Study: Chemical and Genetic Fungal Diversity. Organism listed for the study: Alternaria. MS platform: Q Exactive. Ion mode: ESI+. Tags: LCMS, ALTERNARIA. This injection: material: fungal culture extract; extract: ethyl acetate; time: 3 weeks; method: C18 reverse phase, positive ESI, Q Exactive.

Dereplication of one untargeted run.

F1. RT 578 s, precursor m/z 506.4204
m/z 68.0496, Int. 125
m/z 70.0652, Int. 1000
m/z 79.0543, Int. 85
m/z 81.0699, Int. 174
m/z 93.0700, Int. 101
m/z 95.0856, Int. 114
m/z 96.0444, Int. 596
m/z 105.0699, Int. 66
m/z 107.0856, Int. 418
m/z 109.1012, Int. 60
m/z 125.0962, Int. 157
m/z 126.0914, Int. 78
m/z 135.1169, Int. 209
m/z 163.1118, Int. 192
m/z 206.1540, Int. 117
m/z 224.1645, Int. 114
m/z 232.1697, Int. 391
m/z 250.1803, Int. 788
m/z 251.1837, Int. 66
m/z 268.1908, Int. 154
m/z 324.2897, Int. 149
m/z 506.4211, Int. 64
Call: Fragment formulas: 250.1803 C15H24NO2+, 232.1697 C15H22NO+, 135.1169 C10H15+, 107.0856 C8H11+, 96.0444 C5H6NO+, 70.0652 C4H8N+. Ion formula probably C31H56NO4+. (p = 0.63)

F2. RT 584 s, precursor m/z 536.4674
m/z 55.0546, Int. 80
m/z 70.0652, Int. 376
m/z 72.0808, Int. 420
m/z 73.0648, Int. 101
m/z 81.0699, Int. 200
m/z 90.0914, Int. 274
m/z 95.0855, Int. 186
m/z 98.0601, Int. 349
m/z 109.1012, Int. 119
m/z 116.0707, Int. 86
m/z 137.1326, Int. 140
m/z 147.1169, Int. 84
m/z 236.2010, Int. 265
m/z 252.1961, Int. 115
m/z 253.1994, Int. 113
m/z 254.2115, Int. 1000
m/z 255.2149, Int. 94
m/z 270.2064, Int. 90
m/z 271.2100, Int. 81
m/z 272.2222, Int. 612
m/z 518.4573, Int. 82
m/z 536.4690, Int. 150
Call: Main product ions: 272.2222 C15H30NO3+, 254.2115 C15H28NO2+, 72.0808 C4H10N+. Ion formula probably C33H62NO4+. (p = 0.84)

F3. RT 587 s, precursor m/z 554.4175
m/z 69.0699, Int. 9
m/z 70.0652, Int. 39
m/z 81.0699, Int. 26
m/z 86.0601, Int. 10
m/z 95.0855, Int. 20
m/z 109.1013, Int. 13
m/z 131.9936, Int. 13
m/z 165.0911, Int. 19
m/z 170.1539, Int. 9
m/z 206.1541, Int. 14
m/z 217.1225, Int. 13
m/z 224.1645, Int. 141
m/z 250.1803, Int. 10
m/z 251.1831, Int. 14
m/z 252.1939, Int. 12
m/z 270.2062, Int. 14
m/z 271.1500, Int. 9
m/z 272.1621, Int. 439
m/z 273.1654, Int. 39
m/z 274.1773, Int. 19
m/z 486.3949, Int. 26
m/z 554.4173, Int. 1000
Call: Composition C33H57NNaO4+; not identified further. This ion alone may not settle the call. (p = 0.93)

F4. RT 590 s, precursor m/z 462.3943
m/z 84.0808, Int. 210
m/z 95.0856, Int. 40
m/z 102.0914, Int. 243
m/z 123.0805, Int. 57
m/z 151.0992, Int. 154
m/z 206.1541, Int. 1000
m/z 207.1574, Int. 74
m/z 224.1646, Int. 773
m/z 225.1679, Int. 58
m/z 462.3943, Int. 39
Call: Fragment formulas: 224.1646 C13H22NO2+, 206.1541 C13H20NO+, 123.0805 C8H11O+, 102.0914 C5H12NO+, 95.0856 C7H11+, 84.0808 C5H10N+. Ion formula probably C29H52NO3+. (p = 0.82)

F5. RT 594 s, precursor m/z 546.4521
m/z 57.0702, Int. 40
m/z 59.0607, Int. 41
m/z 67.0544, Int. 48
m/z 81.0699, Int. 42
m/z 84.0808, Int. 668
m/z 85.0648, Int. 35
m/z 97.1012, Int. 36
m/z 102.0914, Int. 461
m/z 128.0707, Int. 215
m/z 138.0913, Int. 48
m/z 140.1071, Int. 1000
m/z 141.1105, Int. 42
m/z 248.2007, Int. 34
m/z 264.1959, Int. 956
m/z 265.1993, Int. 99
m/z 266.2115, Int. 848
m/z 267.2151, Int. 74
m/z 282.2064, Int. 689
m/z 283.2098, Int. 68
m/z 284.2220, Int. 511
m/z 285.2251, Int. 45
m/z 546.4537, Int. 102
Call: Peaks explained: 282.2064 C16H28NO3+, 266.2115 C16H28NO2+, 264.1959 C16H26NO2+, 140.1071 C8H14NO+. Composition C34H60NO4+; not identified further. (p = 0.95)

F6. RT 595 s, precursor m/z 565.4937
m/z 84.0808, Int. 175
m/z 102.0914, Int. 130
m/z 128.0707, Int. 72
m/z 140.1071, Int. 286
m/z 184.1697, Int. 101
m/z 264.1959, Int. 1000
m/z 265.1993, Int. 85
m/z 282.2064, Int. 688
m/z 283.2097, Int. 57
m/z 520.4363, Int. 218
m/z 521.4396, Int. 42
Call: Fragment formulas: 520.4363 C32H58NO4+, 282.2064 C16H28NO3+, 264.1959 C16H26NO2+, 140.1071 C8H14NO+, 102.0914 C5H12NO+, 84.0808 C5H10N+. Level 4: C34H65N2O4+.

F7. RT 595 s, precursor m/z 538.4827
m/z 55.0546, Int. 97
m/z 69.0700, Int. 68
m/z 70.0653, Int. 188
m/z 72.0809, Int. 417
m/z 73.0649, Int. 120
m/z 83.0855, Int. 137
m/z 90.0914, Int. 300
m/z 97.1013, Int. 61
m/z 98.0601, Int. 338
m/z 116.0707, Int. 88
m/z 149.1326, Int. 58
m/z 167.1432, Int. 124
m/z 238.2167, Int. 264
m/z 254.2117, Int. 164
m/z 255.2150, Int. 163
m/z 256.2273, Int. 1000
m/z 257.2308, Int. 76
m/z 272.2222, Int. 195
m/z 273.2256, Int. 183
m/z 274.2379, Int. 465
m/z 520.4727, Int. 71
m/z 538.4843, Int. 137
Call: Assigned ions: 274.2379 C15H32NO3+, 256.2273 C15H30NO2+, 72.0809 C4H10N+. Ion formula probably C33H64NO4+. (p = 0.89)

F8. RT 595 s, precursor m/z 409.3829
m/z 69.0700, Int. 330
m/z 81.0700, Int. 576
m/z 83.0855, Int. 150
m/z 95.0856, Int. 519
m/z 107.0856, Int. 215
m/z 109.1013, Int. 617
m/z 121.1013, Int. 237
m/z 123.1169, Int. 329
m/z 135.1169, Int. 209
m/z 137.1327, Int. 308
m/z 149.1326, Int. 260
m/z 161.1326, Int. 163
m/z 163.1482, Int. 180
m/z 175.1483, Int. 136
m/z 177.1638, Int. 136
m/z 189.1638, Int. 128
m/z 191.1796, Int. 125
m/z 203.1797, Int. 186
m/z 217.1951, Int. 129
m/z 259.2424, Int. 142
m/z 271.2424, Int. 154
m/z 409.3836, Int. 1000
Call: Fragments: 109.1013 C8H13+, 95.0856 C7H11+, 81.0700 C6H9+, 69.0700 C5H9+. Composition C30H49+; not identified further. (p = 1.00)

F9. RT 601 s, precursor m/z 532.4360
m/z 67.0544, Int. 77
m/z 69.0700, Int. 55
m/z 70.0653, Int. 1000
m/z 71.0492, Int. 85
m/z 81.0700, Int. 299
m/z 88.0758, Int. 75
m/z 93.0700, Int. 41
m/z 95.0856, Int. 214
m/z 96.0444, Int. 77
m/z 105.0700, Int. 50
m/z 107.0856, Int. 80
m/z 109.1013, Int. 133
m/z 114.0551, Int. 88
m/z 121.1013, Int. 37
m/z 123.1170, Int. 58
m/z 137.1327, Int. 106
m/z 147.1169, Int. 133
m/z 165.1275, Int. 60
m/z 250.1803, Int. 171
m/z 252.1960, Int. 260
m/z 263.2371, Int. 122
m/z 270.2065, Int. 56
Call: Fragment formulas: 81.0700 C6H9+, 70.0653 C4H8N+. Composition C33H58NO4+; not identified further. (p = 0.98)

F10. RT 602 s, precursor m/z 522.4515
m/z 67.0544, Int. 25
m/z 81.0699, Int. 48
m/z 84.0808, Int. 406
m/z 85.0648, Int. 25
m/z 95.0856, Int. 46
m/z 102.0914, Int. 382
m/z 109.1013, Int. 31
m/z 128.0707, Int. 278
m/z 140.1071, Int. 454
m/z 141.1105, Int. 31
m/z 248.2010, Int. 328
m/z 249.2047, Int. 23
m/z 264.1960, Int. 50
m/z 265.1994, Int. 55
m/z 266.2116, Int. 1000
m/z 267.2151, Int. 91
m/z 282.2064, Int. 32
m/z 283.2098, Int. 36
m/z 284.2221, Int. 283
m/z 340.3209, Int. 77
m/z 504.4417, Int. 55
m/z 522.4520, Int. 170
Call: Fragments: 266.2116 C16H28NO2+, 140.1071 C8H14NO+. C32H60NO4+; most likely C32H59NO4 as [M+H]+. No structure assigned. (p = 0.95)

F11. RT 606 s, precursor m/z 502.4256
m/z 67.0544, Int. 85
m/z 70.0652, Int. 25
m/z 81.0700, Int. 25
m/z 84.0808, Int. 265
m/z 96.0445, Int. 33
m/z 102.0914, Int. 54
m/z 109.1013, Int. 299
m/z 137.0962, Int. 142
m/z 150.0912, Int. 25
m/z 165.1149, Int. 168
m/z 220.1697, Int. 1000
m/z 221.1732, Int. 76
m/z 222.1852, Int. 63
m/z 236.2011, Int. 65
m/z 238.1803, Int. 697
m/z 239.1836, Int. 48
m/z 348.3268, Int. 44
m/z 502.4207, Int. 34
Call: Peaks explained: 238.1803 C14H24NO2+, 220.1697 C14H22NO+, 109.1013 C8H13+. Ion formula probably C32H56NO3+. (p = 0.81)

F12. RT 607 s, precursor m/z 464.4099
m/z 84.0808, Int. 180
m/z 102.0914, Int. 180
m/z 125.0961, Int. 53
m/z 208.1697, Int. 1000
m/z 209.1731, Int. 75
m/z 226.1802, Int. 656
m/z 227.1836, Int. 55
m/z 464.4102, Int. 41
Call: Fragments: 226.1802 C13H24NO2+, 208.1697 C13H22NO+. Composition C29H54NO3+; not identified further. (p = 0.98)

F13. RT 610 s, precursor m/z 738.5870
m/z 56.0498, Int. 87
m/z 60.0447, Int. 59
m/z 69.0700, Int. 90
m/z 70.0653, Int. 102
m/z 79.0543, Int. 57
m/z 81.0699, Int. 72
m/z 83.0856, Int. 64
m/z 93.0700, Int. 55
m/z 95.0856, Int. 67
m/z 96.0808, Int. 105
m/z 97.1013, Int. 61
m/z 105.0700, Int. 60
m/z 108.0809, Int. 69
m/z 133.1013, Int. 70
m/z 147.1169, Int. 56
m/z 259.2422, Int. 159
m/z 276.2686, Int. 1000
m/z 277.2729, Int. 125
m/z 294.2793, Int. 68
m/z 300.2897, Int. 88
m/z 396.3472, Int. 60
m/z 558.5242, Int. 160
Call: Assigned ions: 558.5242 C37H68NO2+, 276.2686 C19H34N+, 259.2422 C19H31+. C43H80NO8+; most likely C43H79NO8 as [M+H]+. No structure assigned. Class: Sphingolipids. (p = 0.93)

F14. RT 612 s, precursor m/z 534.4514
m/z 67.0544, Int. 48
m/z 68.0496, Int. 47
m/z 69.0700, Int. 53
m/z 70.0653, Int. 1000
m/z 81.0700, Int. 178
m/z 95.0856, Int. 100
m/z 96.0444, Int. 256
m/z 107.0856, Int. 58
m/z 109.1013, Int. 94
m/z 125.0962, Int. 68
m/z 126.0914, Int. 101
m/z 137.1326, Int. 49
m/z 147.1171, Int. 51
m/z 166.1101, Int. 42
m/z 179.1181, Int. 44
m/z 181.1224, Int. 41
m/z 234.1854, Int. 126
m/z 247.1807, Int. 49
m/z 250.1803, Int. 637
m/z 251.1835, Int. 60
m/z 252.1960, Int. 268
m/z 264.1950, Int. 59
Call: Assigned ions: 252.1960 C15H26NO2+, 250.1803 C15H24NO2+, 234.1854 C15H24NO+, 96.0444 C5H6NO+, 81.0700 C6H9+, 70.0653 C4H8N+. Composition C33H60NO4+; not identified further. (p = 0.98)

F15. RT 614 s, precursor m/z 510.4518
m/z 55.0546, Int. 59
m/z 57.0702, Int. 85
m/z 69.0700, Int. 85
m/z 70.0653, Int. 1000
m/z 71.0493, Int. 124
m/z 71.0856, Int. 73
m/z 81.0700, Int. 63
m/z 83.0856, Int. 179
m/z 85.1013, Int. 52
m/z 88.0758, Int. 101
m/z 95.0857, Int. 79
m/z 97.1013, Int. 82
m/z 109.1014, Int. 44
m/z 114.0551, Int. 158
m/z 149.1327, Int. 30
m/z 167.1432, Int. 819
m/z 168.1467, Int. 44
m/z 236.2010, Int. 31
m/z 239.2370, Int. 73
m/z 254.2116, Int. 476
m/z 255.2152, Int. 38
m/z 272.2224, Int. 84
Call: Peaks explained: 254.2116 C15H28NO2+, 167.1432 C11H19O+, 70.0653 C4H8N+. Composition C31H60NO4+; not identified further. (p = 0.93)

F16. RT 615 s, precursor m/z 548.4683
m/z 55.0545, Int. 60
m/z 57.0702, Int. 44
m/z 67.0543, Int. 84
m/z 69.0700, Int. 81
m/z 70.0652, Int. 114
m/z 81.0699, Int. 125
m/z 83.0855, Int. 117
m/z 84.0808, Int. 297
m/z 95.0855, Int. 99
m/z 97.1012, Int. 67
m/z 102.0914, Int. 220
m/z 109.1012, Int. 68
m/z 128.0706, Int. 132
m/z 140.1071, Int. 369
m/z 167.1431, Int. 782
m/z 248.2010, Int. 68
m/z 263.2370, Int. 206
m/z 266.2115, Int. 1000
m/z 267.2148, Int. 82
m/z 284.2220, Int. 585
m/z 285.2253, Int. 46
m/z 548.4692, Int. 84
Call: Fragment formulas: 284.2220 C16H30NO3+, 266.2115 C16H28NO2+, 167.1431 C11H19O+, 140.1071 C8H14NO+. Composition C34H62NO4+; not identified further. (p = 1.00)

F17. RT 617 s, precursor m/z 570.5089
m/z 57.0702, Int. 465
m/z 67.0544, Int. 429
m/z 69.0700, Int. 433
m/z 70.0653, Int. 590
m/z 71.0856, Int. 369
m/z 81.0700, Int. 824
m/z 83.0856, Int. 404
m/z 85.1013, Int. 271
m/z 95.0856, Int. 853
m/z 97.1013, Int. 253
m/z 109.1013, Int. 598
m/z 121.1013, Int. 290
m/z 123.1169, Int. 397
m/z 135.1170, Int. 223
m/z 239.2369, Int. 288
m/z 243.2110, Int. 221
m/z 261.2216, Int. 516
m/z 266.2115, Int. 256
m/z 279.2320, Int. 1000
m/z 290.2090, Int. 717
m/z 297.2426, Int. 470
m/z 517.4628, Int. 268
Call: Peaks explained: 279.2320 C18H31O2+, 95.0856 C7H11+. Composition C34H68NO5+; not identified further. (p = 0.99)

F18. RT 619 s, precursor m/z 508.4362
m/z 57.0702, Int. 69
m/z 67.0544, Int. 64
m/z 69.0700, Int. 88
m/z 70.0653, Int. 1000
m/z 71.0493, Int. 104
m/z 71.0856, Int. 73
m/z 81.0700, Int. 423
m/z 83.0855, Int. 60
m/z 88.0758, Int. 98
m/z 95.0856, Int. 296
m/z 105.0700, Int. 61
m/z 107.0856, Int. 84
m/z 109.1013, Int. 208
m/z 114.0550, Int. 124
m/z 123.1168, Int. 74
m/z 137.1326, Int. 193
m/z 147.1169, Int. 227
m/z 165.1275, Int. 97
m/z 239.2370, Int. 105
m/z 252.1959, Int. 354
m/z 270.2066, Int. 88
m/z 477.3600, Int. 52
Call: Assigned ions: 81.0700 C6H9+, 70.0653 C4H8N+. Composition C31H58NO4+; not identified further. (p = 0.98)

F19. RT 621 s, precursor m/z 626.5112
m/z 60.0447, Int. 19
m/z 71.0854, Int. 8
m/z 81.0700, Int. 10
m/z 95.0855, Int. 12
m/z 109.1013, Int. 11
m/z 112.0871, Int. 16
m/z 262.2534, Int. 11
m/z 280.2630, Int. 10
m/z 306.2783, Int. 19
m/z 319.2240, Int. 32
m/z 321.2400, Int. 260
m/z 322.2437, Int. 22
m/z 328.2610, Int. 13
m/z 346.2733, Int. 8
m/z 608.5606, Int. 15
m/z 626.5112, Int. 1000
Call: Composition C38H69NNaO4+; not identified further. This ion alone may not settle the call. (p = 0.93)

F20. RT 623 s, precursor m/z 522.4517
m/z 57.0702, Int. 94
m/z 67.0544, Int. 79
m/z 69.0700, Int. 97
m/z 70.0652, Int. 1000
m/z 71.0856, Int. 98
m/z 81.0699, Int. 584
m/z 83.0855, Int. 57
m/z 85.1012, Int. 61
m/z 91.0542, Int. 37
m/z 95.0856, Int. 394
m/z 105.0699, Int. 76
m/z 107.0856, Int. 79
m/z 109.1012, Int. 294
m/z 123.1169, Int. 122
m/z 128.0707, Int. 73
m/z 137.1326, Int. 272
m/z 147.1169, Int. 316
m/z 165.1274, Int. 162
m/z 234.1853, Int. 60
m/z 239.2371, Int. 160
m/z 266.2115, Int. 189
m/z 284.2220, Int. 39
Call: Peaks explained: 147.1169 C11H15+, 137.1326 C10H17+, 109.1012 C8H13+, 95.0856 C7H11+, 81.0699 C6H9+, 70.0652 C4H8N+. Composition C32H60NO4+; not identified further. (p = 0.99)

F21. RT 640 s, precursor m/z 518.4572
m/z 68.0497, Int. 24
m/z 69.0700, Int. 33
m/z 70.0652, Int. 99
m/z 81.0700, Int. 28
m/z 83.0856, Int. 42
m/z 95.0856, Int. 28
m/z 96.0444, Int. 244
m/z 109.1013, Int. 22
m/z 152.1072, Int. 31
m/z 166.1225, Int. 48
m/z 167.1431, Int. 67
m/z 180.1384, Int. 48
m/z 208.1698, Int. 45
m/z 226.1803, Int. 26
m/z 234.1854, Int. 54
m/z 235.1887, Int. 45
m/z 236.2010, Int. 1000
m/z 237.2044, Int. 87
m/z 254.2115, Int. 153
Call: Main product ions: 254.2115 C15H28NO2+, 236.2010 C15H26NO+, 96.0444 C5H6NO+, 70.0652 C4H8N+. Composition C33H60NO3+; not identified further. (p = 0.98)

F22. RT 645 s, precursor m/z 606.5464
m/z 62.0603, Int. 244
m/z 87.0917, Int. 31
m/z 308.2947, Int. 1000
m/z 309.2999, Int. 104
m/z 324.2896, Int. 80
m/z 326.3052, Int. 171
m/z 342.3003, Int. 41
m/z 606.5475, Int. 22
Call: Fragments: 326.3052 C20H40NO2+, 308.2947 C20H38NO+, 62.0603 C2H8NO+. Ion formula probably C38H72NO4+. (p = 0.89)

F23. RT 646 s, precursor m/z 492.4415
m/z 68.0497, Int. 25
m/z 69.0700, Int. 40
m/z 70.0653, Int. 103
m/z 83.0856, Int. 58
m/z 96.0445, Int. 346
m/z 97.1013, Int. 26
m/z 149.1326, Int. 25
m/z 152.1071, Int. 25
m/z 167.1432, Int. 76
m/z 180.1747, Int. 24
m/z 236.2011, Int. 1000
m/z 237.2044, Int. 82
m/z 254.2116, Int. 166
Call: Assigned ions: 254.2116 C15H28NO2+, 236.2011 C15H26NO+, 96.0445 C5H6NO+. Composition C31H58NO3+; not identified further. (p = 0.98)

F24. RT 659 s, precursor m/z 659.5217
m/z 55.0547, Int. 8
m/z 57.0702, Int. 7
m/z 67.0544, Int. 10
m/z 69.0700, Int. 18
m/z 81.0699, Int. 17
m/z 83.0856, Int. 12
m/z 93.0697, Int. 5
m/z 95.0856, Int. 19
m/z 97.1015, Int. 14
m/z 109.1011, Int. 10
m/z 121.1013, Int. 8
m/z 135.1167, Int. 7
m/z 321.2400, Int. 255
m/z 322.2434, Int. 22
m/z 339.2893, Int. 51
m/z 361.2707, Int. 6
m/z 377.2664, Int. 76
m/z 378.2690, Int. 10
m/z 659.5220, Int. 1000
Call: Peaks explained: 377.2664 C21H38NaO4+, 339.2893 C21H39O3+, 321.2400 C18H34NaO3+, 95.0856 C7H11+. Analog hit: DG 36:2 | [M+Na]+ | delta +15.9949 | +O. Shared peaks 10, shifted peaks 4. Ion C39H72NaO6+, neutral C39H72O6. Treat the relationship as a lead only.

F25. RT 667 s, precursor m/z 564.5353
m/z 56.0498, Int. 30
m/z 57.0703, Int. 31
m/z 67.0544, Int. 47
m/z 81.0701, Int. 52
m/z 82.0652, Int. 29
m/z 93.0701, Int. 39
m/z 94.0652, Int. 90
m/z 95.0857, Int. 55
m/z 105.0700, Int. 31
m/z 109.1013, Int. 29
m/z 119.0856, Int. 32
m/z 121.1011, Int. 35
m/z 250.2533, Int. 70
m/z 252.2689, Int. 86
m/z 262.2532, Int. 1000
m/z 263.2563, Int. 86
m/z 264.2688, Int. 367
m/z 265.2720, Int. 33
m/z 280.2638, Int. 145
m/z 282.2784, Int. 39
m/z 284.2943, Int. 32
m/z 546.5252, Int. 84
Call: Fragment formulas: 280.2638 C18H34NO+, 264.2688 C18H34N+, 262.2532 C18H32N+, 94.0652 C6H8N+. Lipid: Cer 36:2;O2 (C36H69NO3, [M+H]+).
